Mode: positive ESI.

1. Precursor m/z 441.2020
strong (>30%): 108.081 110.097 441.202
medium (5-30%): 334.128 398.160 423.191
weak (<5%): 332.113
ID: Best ion formula, uncertain: C24H29N2O6+. It comes off at 4.1 min.
Annotated peaks: 441.202 precursor; 423.191 C24H27N2O5+ (loss of H2O); 398.160 C22H24NO6+ (loss of C2H5N); 334.128 C17H20NO6+; 332.113 C17H18NO6+; 110.097 C7H12N+; 108.081 C7H10N+

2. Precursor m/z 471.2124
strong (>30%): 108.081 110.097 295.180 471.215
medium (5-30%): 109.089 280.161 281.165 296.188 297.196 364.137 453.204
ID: The ion is C25H31N2O7+. It comes off at 4.0 min.
Annotated peaks: 471.215 precursor; 453.204 C25H29N2O6+ (loss of H2O); 297.196 C19H25N2O+; 296.188 C19H24N2O+•; 295.180 C19H23N2O+; 281.165 C18H21N2O+; 110.097 C7H12N+; 108.081 C7H10N+

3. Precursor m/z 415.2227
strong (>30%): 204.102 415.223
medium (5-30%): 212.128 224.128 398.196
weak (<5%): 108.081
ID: C23H31N2O5+; most likely C23H30N2O5 as [M+H]+. No structure assigned. Likely class: Corynanthean-type alkaloids. It comes off at 4.0 min.
Annotated peaks: 415.223 precursor; 398.196 C23H28NO5+ (loss of NH3); 224.128 C12H18NO3+; 212.128 C11H18NO3+; 204.102 C12H14NO2+; 108.081 C7H10N+
Possible structures for C23H30N2O5 [M+H]+ (probability): Seredine, COC(=O)C1C(O)CCC2CN3CCc4c([nH]c5cc(OC)c(OC)cc45)C3CC21 (10%); CC=C1CN2CCc3c([nH]c4cc(OC)c(OC)cc34)C2CC1C(CO)C(=O)OC (in silico) (9%); something else (81%)

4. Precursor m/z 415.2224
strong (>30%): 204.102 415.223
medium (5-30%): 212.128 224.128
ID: C23H31N2O5+; most likely C23H30N2O5 as [M+H]+. No structure assigned. Likely class: Corynanthean-type alkaloids. It comes off at 4.0 min.
Annotated peaks: 415.223 precursor; 224.128 C12H18NO3+; 212.128 C11H18NO3+; 204.102 C12H14NO2+
Possible structures for C23H30N2O5 [M+H]+ (probability): Seredine, COC(=O)C1C(O)CCC2CN3CCc4c([nH]c5cc(OC)c(OC)cc45)C3CC21 (10%); CC=C1CN2CCc3c([nH]c4cc(OC)c(OC)cc34)C2CC1C(CO)C(=O)OC (in silico) (9%); something else (81%)

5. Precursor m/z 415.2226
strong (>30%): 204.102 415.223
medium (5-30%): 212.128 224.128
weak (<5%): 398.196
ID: C23H31N2O5+; most likely C23H30N2O5 as [M+H]+. No structure assigned. Likely class: Corynanthean-type alkaloids. It comes off at 4.0 min.
Annotated peaks: 415.223 precursor; 398.196 C23H28NO5+ (loss of NH3); 224.128 C12H18NO3+; 212.128 C11H18NO3+; 204.102 C12H14NO2+
Possible structures for C23H30N2O5 [M+H]+ (probability): Seredine, COC(=O)C1C(O)CCC2CN3CCc4c([nH]c5cc(OC)c(OC)cc45)C3CC21 (10%); CC=C1CN2CCc3c([nH]c4cc(OC)c(OC)cc34)C2CC1C(CO)C(=O)OC (in silico) (9%); something else (81%)

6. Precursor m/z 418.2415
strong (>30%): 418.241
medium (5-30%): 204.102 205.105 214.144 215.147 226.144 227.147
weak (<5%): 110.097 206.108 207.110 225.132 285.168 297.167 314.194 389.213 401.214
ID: Best ion formula, uncertain: C24H36NO3S+. It comes off at 4.0 min.
Annotated peaks: 418.241 precursor; 401.214 C24H33O3S+ (loss of NH3); 389.213 C23H33O3S+ (loss of CH3N); 314.194 C20H28NS+; 297.167 C20H25S+; 285.168 C19H25S+; 227.147 C13H23OS+; 226.144 C12H20NO3+; 225.132 C13H21OS+; 215.147 C12H23OS+; 214.144 C11H20NO3+; 205.105 C13H17S+; 204.102 C12H14NO2+; 110.097 C7H12N+

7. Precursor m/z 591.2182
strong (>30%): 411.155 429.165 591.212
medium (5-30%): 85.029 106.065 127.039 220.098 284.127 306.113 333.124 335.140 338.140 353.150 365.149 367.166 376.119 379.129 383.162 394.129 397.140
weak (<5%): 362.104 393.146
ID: C28H35N2O12+; most likely C28H34N2O12 as [M+H]+. No structure assigned. It comes off at 4.0 min.
Annotated peaks: 429.165 C22H25N2O7+; 411.155 C22H23N2O6+; 397.140 C21H21N2O6+; 394.129 C22H20NO6+; 393.146 C22H21N2O5+; 383.162 C21H23N2O5+; 379.129 C21H19N2O5+; 367.166 C21H23N2O4+; 365.149 C21H21N2O4+; 353.150 C20H21N2O4+; 338.140 C20H20NO4+; 335.140 C20H19N2O3+; 333.124 C20H17N2O3+; 306.113 C19H16NO3+; 284.127 C17H18NO3+; 220.098 C12H14NO3+; 127.039 C6H7O3+; 106.065 C7H8N+; 85.029 C4H5O2+

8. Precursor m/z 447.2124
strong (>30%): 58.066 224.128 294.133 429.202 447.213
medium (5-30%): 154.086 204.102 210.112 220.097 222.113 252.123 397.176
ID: C23H31N2O7+; most likely C23H30N2O7 as [M+H]+. No structure assigned. It comes off at 4.0 min.
Annotated peaks: 447.213 precursor; 429.202 C23H29N2O6+ (loss of H2O); 397.176 C22H25N2O5+ (loss of CH6O2); 294.133 C15H20NO5+; 252.123 C13H18NO4+; 224.128 C12H18NO3+; 222.113 C12H16NO3+; 220.097 C12H14NO3+; 210.112 C11H16NO3+; 204.102 C12H14NO2+; 154.086 C8H12NO2+; 58.066 C3H8N+

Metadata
Species: Ochrosia elliptica
Mass spectrometer: Orbitrap Fusion
Run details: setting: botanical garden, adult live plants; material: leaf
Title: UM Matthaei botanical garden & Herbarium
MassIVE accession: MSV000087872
